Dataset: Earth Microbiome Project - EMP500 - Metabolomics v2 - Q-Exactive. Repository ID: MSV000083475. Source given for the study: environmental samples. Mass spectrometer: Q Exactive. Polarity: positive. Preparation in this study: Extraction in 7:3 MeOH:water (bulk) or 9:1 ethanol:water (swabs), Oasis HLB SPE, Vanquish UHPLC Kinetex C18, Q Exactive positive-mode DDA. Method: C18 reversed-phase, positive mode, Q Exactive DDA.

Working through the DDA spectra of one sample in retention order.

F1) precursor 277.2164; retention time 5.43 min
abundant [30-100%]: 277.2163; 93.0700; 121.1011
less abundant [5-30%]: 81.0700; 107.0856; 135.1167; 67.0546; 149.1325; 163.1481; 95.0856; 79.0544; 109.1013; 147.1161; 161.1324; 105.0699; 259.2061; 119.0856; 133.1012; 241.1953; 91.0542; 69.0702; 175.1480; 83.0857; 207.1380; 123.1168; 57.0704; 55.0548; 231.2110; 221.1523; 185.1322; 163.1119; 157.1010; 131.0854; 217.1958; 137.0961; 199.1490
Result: Ion formula C18H29O2+; adduct and structure open.

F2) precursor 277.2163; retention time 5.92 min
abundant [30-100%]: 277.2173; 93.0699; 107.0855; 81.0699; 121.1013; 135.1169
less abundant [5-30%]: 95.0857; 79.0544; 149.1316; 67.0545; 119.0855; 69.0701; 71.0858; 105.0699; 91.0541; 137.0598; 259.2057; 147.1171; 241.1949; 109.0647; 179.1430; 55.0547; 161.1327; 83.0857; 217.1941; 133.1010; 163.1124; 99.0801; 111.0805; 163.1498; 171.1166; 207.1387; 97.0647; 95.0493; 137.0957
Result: Ion formula C18H29O2+; adduct and structure open.

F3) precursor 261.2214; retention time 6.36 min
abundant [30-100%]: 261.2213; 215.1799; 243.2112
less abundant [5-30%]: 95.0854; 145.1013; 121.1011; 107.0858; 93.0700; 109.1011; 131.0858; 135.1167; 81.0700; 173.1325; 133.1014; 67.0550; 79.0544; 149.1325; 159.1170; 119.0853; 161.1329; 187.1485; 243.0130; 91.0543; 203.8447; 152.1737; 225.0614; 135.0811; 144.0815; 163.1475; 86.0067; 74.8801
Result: Ion formula C18H29O+; adduct and structure open.

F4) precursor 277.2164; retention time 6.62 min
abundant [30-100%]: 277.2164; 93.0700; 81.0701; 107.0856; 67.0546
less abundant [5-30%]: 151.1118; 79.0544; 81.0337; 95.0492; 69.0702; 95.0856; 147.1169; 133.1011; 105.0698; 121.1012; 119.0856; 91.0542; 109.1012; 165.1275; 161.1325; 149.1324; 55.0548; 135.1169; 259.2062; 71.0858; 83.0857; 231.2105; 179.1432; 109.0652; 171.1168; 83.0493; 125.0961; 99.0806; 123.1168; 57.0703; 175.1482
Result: Main product ions: 107.0856 C8H11+, 93.0700 C7H9+, 81.0701 C6H9+, 67.0546 C5H7+. Ion formula C18H29O2+; adduct and structure open.

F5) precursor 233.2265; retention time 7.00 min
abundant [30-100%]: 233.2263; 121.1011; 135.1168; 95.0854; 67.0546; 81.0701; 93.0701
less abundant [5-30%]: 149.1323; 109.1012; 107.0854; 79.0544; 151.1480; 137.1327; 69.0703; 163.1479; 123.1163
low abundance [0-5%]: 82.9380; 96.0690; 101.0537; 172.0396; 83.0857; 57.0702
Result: Ion formula C17H29+; adduct and structure open.

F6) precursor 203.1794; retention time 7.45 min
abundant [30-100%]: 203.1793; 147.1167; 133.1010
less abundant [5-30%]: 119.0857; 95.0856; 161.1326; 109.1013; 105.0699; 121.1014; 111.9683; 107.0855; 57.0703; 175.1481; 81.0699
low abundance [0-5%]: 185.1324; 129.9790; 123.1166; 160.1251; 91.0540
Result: Main product ions: 147.1167 C11H15+, 133.1010 C10H13+, 119.0857 C9H11+. Ion formula C15H23+; adduct and structure open.
